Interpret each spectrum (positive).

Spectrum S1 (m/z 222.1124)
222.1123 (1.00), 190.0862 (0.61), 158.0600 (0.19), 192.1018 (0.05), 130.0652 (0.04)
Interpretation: The ion is C12H16NO3+. Estimated probability 1.00. Observed at 212 s.
Assigned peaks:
  130.0652 C9H8N+ (loss of C3H8O3)
  158.0600 C10H8NO+ (loss of C2H8O2)
  190.0862 C11H12NO2+ (loss of CH4O)
  192.1018 C11H14NO2+ (loss of CH2O)
  222.1123 C12H16NO3+ precursor

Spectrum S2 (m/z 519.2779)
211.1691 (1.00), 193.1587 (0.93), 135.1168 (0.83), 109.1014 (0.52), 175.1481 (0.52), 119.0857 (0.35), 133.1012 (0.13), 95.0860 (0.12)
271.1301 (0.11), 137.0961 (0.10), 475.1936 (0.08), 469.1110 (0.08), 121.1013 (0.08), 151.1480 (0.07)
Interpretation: Ion C25H43O11+, likely [M+H]+ of C25H42O11; structure open. Estimated probability 0.94. Observed at 207 s.
Assigned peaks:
  95.0860 C7H11+
  109.1014 C8H13+
  119.0857 C9H11+
  121.1013 C9H13+
  133.1012 C10H13+
  135.1168 C10H15+
  137.0961 C9H13O+
  151.1480 C11H19+
  175.1481 C13H19+
  193.1587 C13H21O+
  211.1691 C13H23O2+

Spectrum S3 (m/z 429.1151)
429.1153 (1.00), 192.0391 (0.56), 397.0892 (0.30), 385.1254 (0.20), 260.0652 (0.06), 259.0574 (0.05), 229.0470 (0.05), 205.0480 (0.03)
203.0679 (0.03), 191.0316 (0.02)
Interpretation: Ion C20H22NaO9+, likely [M+Na]+ of C20H22O9; structure open. Estimated probability 0.94. Observed at 226 s.
Assigned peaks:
  191.0316 C8H8NaO4+
  192.0391 C8H9NaO4+•
  203.0679 C10H12NaO3+
  205.0480 C9H10NaO4+
  229.0470 C11H10NaO4+
  259.0574 C12H12NaO5+
  260.0652 C12H13NaO5+•
  385.1254 C19H22NaO7+ (loss of CO2)
  397.0892 C19H18NaO8+ (loss of CH4O)
  429.1153 C20H22NaO9+ precursor

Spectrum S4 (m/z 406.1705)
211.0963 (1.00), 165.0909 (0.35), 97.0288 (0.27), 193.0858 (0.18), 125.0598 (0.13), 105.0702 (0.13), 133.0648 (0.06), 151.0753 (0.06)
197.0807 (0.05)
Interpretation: Ion C17H28NO10+, likely [M+NH4]+ of C17H24O10; structure open. Class: Prenol lipids. Estimated probability 0.98. Observed at 202 s.
Assigned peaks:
  97.0288 C5H5O2+
  105.0702 C8H9+
  125.0598 C7H9O2+
  133.0648 C9H9O+
  151.0753 C9H11O2+
  165.0909 C10H13O2+
  193.0858 C11H13O3+
  197.0807 C10H13O4+
  211.0963 C11H15O4+

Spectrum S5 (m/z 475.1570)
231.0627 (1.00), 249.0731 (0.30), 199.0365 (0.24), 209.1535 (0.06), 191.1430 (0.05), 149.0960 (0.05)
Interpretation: The ion is C22H28NaO10+. Estimated probability 0.98. Observed at 203 s.
Assigned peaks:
  149.0960 C10H13O+
  191.1430 C13H19O+
  199.0365 C10H8NaO3+
  209.1535 C13H21O2+
  231.0627 C11H12NaO4+
  249.0731 C11H14NaO5+
Chance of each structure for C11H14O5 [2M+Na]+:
  Genipin, COC(=O)C1=COC(O)C2C(CO)=CCC12 30%
  none of these 70%

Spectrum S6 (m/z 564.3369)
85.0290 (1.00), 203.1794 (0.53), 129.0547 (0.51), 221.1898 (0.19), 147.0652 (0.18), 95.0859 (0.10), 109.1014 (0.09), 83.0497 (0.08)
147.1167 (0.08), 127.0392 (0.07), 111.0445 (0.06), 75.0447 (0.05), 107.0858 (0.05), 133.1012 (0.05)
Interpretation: Ion C27H50NO11+, likely [M+NH4]+ of C27H46O11; structure open. Estimated probability 0.99. Observed at 225 s.
Assigned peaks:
  75.0447 C3H7O2+
  83.0497 C5H7O+
  85.0290 C4H5O2+
  95.0859 C7H11+
  107.0858 C8H11+
  109.1014 C8H13+
  111.0445 C6H7O2+
  127.0392 C6H7O3+
  129.0547 C6H9O3+
  133.1012 C10H13+
  147.0652 C6H11O4+
  147.1167 C11H15+
  203.1794 C15H23+
  221.1898 C15H25O+

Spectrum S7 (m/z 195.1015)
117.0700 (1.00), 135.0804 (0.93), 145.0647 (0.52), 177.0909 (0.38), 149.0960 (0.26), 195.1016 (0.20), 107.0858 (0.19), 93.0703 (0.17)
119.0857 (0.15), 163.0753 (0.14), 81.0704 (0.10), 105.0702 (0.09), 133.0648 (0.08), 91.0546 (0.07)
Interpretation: The ion is C11H15O3+. Estimated probability 1.00. Observed at 219 s.
Assigned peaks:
  81.0704 C6H9+
  91.0546 C7H7+
  93.0703 C7H9+
  105.0702 C8H9+ (loss of C3H6O3)
  107.0858 C8H11+ (loss of C3H4O3)
  117.0700 C9H9+ (loss of C2H6O3)
  119.0857 C9H11+ (loss of C2H4O3)
  133.0648 C9H9O+ (loss of C2H6O2)
  135.0804 C9H11O+ (loss of C2H4O2)
  145.0647 C10H9O+ (loss of CH6O2)
  149.0960 C10H13O+ (loss of CH2O2)
  163.0753 C10H11O2+ (loss of CH4O)
  177.0909 C11H13O2+ (loss of H2O)
  195.1016 C11H15O3+ precursor

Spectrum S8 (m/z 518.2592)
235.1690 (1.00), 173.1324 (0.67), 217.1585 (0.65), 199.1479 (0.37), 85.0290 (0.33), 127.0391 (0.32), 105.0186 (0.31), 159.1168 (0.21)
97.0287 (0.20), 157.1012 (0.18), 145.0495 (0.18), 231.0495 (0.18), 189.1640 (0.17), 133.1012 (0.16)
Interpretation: The ion is C24H40NO11+. Estimated probability 0.99. Observed at 212 s.
Assigned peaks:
  85.0290 C4H5O2+
  97.0287 C5H5O2+
  105.0186 C3H5O4+
  127.0391 C6H7O3+
  133.1012 C10H13+
  145.0495 C6H9O4+
  157.1012 C12H13+
  159.1168 C12H15+
  173.1324 C13H17+
  189.1640 C14H21+
  199.1479 C15H19+
  217.1585 C15H21O+
  231.0495 C9H11O7+
  235.1690 C15H23O2+

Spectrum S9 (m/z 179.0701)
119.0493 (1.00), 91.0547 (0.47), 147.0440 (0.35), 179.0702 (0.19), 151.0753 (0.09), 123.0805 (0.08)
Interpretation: The ion is C10H11O3+. Estimated probability 1.00. Observed at 221 s.
Assigned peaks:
  91.0547 C7H7+ (loss of C3H4O3)
  119.0493 C8H7O+ (loss of C2H4O2)
  123.0805 C8H11O+ (loss of C2O2)
  147.0440 C9H7O2+ (loss of CH4O)
  151.0753 C9H11O2+ (loss of CO)
  179.0702 C10H11O3+ precursor

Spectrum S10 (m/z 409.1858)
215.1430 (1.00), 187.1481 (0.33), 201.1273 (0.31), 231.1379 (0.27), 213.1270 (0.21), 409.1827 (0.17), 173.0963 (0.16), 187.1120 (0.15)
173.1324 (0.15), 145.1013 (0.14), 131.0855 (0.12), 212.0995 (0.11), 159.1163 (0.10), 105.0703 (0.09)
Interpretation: The ion is C21H29O8+. Estimated probability 0.96. Observed at 206 s.
Assigned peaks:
  105.0703 C8H9+
  131.0855 C10H11+
  145.1013 C11H13+
  159.1163 C12H15+
  173.0963 C12H13O+
  173.1324 C13H17+
  187.1120 C13H15O+
  187.1481 C14H19+
  201.1273 C14H17O+
  213.1270 C15H17O+
  215.1430 C15H19O+
  231.1379 C15H19O2+
  409.1827 C21H29O8+ precursor

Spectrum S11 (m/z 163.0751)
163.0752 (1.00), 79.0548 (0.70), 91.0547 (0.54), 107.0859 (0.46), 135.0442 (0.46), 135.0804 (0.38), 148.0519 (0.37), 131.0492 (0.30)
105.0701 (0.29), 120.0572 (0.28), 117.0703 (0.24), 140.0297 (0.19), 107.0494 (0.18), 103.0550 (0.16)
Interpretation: The ion is C10H11O2+. Estimated probability 1.00. Observed at 224 s.
Assigned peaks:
  79.0548 C6H7+ (loss of C4H4O2)
  91.0547 C7H7+ (loss of C3H4O2)
  103.0550 C8H7+ (loss of C2H4O2)
  105.0701 C8H9+ (loss of C2H2O2)
  107.0494 C7H7O+ (loss of C3H4O)
  107.0859 C8H11+ (loss of C2O2)
  117.0703 C9H9+ (loss of CH2O2)
  120.0572 C8H8O+•
  131.0492 C9H7O+ (loss of CH4O)
  135.0442 C8H7O2+ (loss of C2H4)
  135.0804 C9H11O+ (loss of CO)
  148.0519 C9H8O2+•
  163.0752 C10H11O2+ precursor

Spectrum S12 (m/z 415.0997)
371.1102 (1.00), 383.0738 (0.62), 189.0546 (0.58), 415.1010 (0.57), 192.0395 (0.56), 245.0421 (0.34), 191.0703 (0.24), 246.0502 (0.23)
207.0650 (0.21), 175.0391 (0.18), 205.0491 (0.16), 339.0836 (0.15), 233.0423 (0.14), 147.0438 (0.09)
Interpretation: Ion C19H20NaO9+, likely [M+Na]+ of C19H20O9; structure open. Estimated probability 0.93. Observed at 204 s.
Assigned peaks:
  147.0438 C9H7O2+
  175.0391 C10H7O3+
  189.0546 C11H9O3+
  191.0703 C11H11O3+
  192.0395 C8H9NaO4+•
  205.0491 C11H9O4+
  207.0650 C11H11O4+
  233.0423 C10H10NaO5+
  245.0421 C11H10NaO5+
  246.0502 C11H11NaO5+•
  339.0836 C17H16NaO6+ (loss of C2H4O3)
  371.1102 C18H20NaO7+ (loss of CO2)
  383.0738 C18H16NaO8+ (loss of CH4O)
  415.1010 C19H20NaO9+ precursor

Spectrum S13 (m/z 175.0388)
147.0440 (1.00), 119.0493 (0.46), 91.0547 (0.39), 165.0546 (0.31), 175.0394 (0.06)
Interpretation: The ion is C10H7O3+. Estimated probability 1.00. Observed at 220 s.
Assigned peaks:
  91.0547 C7H7+ (loss of C3O3)
  119.0493 C8H7O+ (loss of C2O2)
  147.0440 C9H7O2+ (loss of CO)
  175.0394 C10H7O3+ precursor

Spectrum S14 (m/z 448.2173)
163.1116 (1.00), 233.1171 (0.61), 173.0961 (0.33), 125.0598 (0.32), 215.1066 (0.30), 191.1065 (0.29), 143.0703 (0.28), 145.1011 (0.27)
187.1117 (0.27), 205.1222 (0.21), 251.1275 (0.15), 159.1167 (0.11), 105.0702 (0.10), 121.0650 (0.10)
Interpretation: Ion C20H34NO10+, likely [M+NH4]+ of C20H30O10; structure open. Estimated probability 0.99. Observed at 214 s.
Assigned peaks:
  105.0702 C8H9+
  121.0650 C8H9O+
  125.0598 C7H9O2+
  143.0703 C7H11O3+
  145.1011 C11H13+
  159.1167 C12H15+
  163.1116 C11H15O+
  173.0961 C12H13O+
  187.1117 C13H15O+
  191.1065 C12H15O2+
  205.1222 C13H17O2+
  215.1066 C14H15O2+
  233.1171 C14H17O3+
  251.1275 C14H19O4+
Chance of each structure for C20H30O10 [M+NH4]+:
  CC(C=CC(=O)O)=CC=CCC(OC1OC(CO)C(O)C(O)C1O)C(C)CC(=O)O 41%
  none of these 59%

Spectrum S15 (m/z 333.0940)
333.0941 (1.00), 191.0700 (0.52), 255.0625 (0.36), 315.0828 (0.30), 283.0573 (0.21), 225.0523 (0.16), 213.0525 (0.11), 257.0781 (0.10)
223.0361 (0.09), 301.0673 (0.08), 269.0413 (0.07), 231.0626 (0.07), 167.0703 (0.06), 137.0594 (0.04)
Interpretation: Ion C15H18NaO7+, likely [M+Na]+ of C15H18O7; structure open. Estimated probability 0.90. Observed at 223 s.
Assigned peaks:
  137.0594 C8H9O2+
  167.0703 C9H11O3+
  191.0700 C11H11O3+
  213.0525 C11H10NaO3+
  225.0523 C12H10NaO3+
  231.0626 C11H12NaO4+
  255.0625 C13H12NaO4+ (loss of C2H6O3)
  257.0781 C13H14NaO4+ (loss of C2H4O3)
  333.0941 C15H18NaO7+ precursor

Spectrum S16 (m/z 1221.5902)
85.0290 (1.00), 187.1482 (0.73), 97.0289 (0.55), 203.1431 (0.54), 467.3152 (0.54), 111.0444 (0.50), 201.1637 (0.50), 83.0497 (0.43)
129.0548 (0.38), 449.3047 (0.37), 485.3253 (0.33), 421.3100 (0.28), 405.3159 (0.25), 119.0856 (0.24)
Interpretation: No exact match. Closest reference: Butyroside B, CC1OC(OC2C(OC(=O)C34CCC(C)(C)CC3C3=CCC5C6(C)CC(O)C(OC7OC(CO)C(O)C(O)C7O)C(C)(CO)C6C(O)CC5(C)C3(C)CC4O)OCC(O)C2O)C(O)C(O)C1OC1OCC(O)C(OC2OCC(O)(CO)C2O)C1O ([M+H-H2O]+ 1207.5742), shifted by +14.0157 (+CH2). That gives C58H93O27+. Treat the relationship as a lead only. Observed at 223 s.
Assigned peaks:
  85.0290 C4H5O2+
  97.0289 C5H5O2+
  111.0444 C6H7O2+
  129.0548 C6H9O3+
  187.1482 C14H19+
  201.1637 C15H21+
  203.1431 C14H19O+
  405.3159 C29H41O+
  421.3100 C29H41O2+
  449.3047 C30H41O3+
  467.3152 C30H43O4+

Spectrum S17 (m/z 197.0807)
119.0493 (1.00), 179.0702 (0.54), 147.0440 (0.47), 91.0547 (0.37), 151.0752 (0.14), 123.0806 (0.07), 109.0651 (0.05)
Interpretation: Ion C10H13O4+, likely [M+H]+ of C10H12O4; structure open. Estimated probability 0.79. Observed at 221 s.
Assigned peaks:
  91.0547 C7H7+
  109.0651 C7H9O+ (loss of C3H4O3)
  119.0493 C8H7O+ (loss of C2H6O3)
  123.0806 C8H11O+ (loss of C2H2O3)
  147.0440 C9H7O2+ (loss of CH6O2)
  151.0752 C9H11O2+ (loss of CH2O2)
  179.0702 C10H11O3+ (loss of H2O)

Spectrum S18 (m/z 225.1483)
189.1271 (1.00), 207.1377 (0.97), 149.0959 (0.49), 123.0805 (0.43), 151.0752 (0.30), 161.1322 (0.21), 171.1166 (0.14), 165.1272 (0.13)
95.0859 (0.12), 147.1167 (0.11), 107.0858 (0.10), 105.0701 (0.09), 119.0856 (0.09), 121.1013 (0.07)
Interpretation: The ion is C13H21O3+. Estimated probability 1.00. Observed at 209 s.
Assigned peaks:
  95.0859 C7H11+
  105.0701 C8H9+
  107.0858 C8H11+
  119.0856 C9H11+
  121.1013 C9H13+
  123.0805 C8H11O+
  147.1167 C11H15+ (loss of C2H6O3)
  149.0959 C10H13O+ (loss of C3H8O2)
  151.0752 C9H11O2+ (loss of C4H10O)
  161.1322 C12H17+ (loss of CH2O2 + H2O)
  165.1272 C11H17O+ (loss of C2H4O2)
  171.1166 C13H15+ (loss of 3 H2O)
  189.1271 C13H17O+ (loss of 2 H2O)
  207.1377 C13H19O2+ (loss of H2O)

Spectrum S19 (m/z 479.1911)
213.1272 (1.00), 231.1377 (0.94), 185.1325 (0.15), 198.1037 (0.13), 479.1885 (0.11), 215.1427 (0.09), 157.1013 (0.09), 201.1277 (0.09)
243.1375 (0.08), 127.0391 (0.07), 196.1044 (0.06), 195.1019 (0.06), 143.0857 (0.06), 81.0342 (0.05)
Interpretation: The ion is C24H31O10+. Estimated probability 0.91. Observed at 206 s.
Assigned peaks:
  81.0342 C5H5O+
  127.0391 C6H7O3+
  143.0857 C11H11+
  157.1013 C12H13+
  185.1325 C14H17+
  195.1019 C11H15O3+
  198.1037 C14H14O+•
  201.1277 C14H17O+
  213.1272 C15H17O+
  215.1427 C15H19O+
  231.1377 C15H19O2+
  243.1375 C16H19O2+
  479.1885 C24H31O10+ precursor

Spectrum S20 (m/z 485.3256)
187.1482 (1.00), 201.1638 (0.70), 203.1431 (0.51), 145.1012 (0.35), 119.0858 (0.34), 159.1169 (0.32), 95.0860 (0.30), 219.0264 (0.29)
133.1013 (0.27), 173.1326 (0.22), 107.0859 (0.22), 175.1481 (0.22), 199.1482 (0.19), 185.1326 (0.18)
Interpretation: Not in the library, but it fragments like ilexgeninA (CC1CCC2(C(=O)O)CCC3(C)C(=CCC4C5(C)CCC(O)C(C)(C(=O)O)C5CCC43C)C2C1(C)O) offset by -18.0106 = -H2O. Ion formula C30H45O5+. The link is tentative. May be an in-source fragment of S16. Observed at 222 s.
Assigned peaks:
  95.0860 C7H11+
  107.0859 C8H11+
  119.0858 C9H11+
  133.1013 C10H13+
  145.1012 C11H13+
  159.1169 C12H15+
  173.1326 C13H17+
  175.1481 C13H19+
  185.1326 C14H17+
  187.1482 C14H19+
  199.1482 C15H19+
  201.1638 C15H21+
  203.1431 C14H19O+

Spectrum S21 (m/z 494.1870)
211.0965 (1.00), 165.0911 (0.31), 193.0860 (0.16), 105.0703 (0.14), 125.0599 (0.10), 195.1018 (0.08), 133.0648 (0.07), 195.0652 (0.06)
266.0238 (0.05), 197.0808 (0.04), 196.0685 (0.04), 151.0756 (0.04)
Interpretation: Ion C20H32NO13+, likely [M+NH4]+ of C20H28O13; structure open. Estimated probability 0.83. Observed at 208 s.
Assigned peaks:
  105.0703 C8H9+
  125.0599 C7H9O2+
  133.0648 C9H9O+
  151.0756 C9H11O2+
  165.0911 C10H13O2+
  193.0860 C11H13O3+
  195.0652 C10H11O4+
  195.1018 C11H15O3+
  197.0808 C10H13O4+
  211.0965 C11H15O4+

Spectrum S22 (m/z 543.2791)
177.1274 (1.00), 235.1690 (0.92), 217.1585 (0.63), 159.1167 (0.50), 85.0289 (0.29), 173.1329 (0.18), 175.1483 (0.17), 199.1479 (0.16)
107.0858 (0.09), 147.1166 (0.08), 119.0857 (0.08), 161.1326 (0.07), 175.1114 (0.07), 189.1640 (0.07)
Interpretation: The ion is C27H43O11+. Estimated probability 0.99. Observed at 217 s.
Assigned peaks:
  85.0289 C4H5O2+
  107.0858 C8H11+
  119.0857 C9H11+
  147.1166 C11H15+
  159.1167 C12H15+
  161.1326 C12H17+
  173.1329 C13H17+
  175.1114 C12H15O+
  175.1483 C13H19+
  177.1274 C12H17O+
  189.1640 C14H21+
  199.1479 C15H19+
  217.1585 C15H21O+
  235.1690 C15H23O2+

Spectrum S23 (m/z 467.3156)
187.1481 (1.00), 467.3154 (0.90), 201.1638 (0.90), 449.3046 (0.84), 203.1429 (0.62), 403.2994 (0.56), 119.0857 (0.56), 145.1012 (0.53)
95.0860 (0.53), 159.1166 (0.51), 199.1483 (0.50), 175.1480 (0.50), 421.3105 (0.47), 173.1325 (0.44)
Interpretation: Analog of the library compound (C=C(C)C1CCC2(C(=O)O)CCC3(C)C(CCC4C5(C)CCC(=O)C(C)(C)C5C(O)CC43C)C12); mass difference -4.0313, -H4. Formula C30H42O4, [M+H]+. The formula is firmer than the structure. Observed at 222 s.
Assigned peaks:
  95.0860 C7H11+
  119.0857 C9H11+
  145.1012 C11H13+
  159.1166 C12H15+
  173.1325 C13H17+
  175.1480 C13H19+
  187.1481 C14H19+
  199.1483 C15H19+
  201.1638 C15H21+
  403.2994 C29H39O+ (loss of CH2O2 + H2O)
  449.3046 C30H41O3+ (loss of H2O)
  467.3154 C30H43O4+ precursor

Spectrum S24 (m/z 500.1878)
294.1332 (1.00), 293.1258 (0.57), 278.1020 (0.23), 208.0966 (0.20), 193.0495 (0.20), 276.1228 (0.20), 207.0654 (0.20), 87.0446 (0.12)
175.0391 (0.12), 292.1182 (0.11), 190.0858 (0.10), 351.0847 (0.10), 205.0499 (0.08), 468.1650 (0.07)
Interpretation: Unknown. Observed at 202 s.

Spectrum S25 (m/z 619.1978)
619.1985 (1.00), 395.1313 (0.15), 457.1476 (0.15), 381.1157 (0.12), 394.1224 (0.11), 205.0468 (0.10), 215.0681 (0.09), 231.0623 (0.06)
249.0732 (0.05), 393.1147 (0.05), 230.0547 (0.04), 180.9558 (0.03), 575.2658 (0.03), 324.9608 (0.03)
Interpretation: Ion C28H36NaO14+, likely [M+Na]+ of C28H36O14; structure open. Estimated probability 0.98. Observed at 205 s.
Assigned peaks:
  205.0468 C9H10NaO4+
  215.0681 C11H12NaO3+
  230.0547 C11H11NaO4+•
  231.0623 C11H12NaO4+
  249.0732 C11H14NaO5+
  381.1157 C16H22NaO9+
  395.1313 C17H24NaO9+
  457.1476 C22H26NaO9+
  619.1985 C28H36NaO14+ precursor

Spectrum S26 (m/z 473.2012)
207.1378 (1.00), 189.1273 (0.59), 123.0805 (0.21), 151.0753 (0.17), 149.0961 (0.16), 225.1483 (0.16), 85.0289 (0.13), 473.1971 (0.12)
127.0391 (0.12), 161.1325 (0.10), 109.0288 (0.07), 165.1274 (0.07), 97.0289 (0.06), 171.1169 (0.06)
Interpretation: Ion C22H33O11+, likely [M+H]+ of C22H32O11; structure open. Estimated probability 0.78. Observed at 207 s.
Assigned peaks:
  85.0289 C4H5O2+
  97.0289 C5H5O2+
  109.0288 C6H5O2+
  123.0805 C8H11O+
  127.0391 C6H7O3+
  149.0961 C10H13O+
  151.0753 C9H11O2+
  161.1325 C12H17+
  165.1274 C11H17O+
  171.1169 C13H15+
  189.1273 C13H17O+
  207.1378 C13H19O2+
  225.1483 C13H21O3+
  473.1971 C22H33O11+ precursor

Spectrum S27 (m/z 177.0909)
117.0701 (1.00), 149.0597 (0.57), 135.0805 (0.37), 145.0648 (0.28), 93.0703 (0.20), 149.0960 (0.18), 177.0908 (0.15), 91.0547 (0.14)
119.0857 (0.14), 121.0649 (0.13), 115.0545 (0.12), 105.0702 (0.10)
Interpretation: The ion is C11H13O2+. Estimated probability 1.00. Observed at 208 s.
Assigned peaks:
  91.0547 C7H7+ (loss of C4H6O2)
  93.0703 C7H9+ (loss of C4H4O2)
  105.0702 C8H9+ (loss of C3H4O2)
  115.0545 C9H7+ (loss of C2H6O2)
  117.0701 C9H9+ (loss of C2H4O2)
  119.0857 C9H11+ (loss of C2H2O2)
  121.0649 C8H9O+ (loss of C3H4O)
  135.0805 C9H11O+ (loss of C2H2O)
  145.0648 C10H9O+ (loss of CH4O)
  149.0597 C9H9O2+ (loss of C2H4)
  149.0960 C10H13O+ (loss of CO)
  177.0908 C11H13O2+ precursor

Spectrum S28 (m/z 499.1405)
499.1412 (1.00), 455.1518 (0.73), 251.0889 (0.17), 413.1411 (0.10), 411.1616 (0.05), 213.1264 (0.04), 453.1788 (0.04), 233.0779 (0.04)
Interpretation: Ion C20H28NaO13+, likely [M+Na]+ of C20H28O13; structure open. Estimated probability 0.96. Observed at 207 s.
Assigned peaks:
  251.0889 C11H16NaO5+
  413.1411 C17H26NaO10+ (loss of C3H2O3)
  455.1518 C19H28NaO11+ (loss of CO2)
  499.1412 C20H28NaO13+ precursor

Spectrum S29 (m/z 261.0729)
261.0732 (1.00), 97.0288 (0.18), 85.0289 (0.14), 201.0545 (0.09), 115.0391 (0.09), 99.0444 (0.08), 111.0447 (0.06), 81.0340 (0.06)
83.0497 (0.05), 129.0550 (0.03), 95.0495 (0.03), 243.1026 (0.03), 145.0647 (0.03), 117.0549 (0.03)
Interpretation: The ion is C12H14NaO5+. Another ion of the same compound would help confirm this. Estimated probability 0.90. Observed at 225 s.
Assigned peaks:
  81.0340 C5H5O+
  83.0497 C5H7O+
  85.0289 C4H5O2+
  95.0495 C6H7O+
  97.0288 C5H5O2+
  99.0444 C5H7O2+
  111.0447 C6H7O2+
  115.0391 C5H7O3+
  117.0549 C5H9O3+
  129.0550 C6H9O3+
  145.0647 C10H9O+
  201.0545 C12H9O3+ (loss of H5NaO2)
  261.0732 C12H14NaO5+ precursor

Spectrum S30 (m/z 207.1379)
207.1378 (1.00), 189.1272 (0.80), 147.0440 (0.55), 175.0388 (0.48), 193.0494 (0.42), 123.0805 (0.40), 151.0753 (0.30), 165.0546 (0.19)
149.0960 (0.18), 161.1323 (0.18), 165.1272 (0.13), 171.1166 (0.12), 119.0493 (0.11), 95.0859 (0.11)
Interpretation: The ion is C13H19O2+. Estimated probability 0.99. Co-elutes with S26, which gives this ion as a fragment: possibly formed in the source. Observed at 210 s.
Assigned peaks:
  95.0859 C7H11+
  119.0493 C8H7O+ (loss of C5H12O)
  123.0805 C8H11O+ (loss of C5H8O)
  149.0960 C10H13O+ (loss of C3H6O)
  151.0753 C9H11O2+ (loss of C4H8)
  161.1323 C12H17+ (loss of CH2O2)
  165.1272 C11H17O+ (loss of C2H2O)
  171.1166 C13H15+ (loss of 2 H2O)
  189.1272 C13H17O+ (loss of H2O)
  207.1378 C13H19O2+ precursor

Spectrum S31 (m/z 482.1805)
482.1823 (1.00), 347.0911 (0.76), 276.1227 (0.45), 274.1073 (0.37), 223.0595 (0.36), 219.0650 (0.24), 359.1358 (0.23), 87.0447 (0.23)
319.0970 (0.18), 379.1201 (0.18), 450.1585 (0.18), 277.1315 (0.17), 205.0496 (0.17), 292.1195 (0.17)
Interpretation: Best ion formula, uncertain: C26H28NO8+. Estimated probability 0.70. Observed at 217 s.
Assigned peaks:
  87.0447 C4H7O2+
  205.0496 C11H9O4+
  219.0650 C12H11O4+
  274.1073 C15H16NO4+
  276.1227 C15H18NO4+
  277.1315 C15H19NO4+•
  292.1195 C15H18NO5+
  319.0970 C20H15O4+
  347.0911 C21H15O5+
  359.1358 C19H21NO6+•
  379.1201 C25H17NO3+•
  482.1823 C26H28NO8+ precursor

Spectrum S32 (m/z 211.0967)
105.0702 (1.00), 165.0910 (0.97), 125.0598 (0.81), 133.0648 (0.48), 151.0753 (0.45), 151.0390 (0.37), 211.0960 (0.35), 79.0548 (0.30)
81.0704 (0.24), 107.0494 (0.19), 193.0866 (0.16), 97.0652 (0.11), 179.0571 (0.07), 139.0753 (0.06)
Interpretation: The ion is C11H15O4+. Estimated probability 1.00. Observed at 220 s.
Assigned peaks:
  79.0548 C6H7+
  81.0704 C6H9+
  97.0652 C6H9O+
  105.0702 C8H9+
  107.0494 C7H7O+
  125.0598 C7H9O2+ (loss of C4H6O2)
  133.0648 C9H9O+ (loss of C2H6O3)
  139.0753 C8H11O2+ (loss of C3H4O2)
  151.0390 C8H7O3+ (loss of C3H8O)
  151.0753 C9H11O2+ (loss of C2H4O2)
  165.0910 C10H13O2+ (loss of CH2O2)
  193.0866 C11H13O3+ (loss of H2O)
  211.0960 C11H15O4+ precursor
Chance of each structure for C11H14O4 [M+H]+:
  COC(=O)C1CC=CC2(C)COC(=O)C12 4%
  COC(=O)C1CC=CC2C(C)OC(=O)C12 3%
  COC(=O)C1COC(=O)C2=C(C)CCC21 (in silico) 3%
  none of these 90%

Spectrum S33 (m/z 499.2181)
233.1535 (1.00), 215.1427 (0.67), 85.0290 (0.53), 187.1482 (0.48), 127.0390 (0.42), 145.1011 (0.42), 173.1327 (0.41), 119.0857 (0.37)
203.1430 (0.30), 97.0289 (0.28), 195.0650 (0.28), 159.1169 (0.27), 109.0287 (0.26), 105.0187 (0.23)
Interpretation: Ion C24H35O11+, likely [M+H]+ of C24H34O11; structure open. Estimated probability 0.94. Observed at 216 s.
Assigned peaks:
  85.0290 C4H5O2+
  97.0289 C5H5O2+
  105.0187 C3H5O4+
  109.0287 C6H5O2+
  119.0857 C9H11+
  127.0390 C6H7O3+
  145.1011 C11H13+
  159.1169 C12H15+
  173.1327 C13H17+
  187.1482 C14H19+
  195.0650 C10H11O4+
  203.1430 C14H19O+
  215.1427 C15H19O+
  233.1535 C15H21O2+

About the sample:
Sample origin: Stachytarpheta cayennensis
Acquired on: Q Exactive
Extract: methanol-water (4:1)
Latitude and longitude as deposited: 21.63 N, 158.04 W
Method: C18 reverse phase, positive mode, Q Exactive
Material: plant
Title: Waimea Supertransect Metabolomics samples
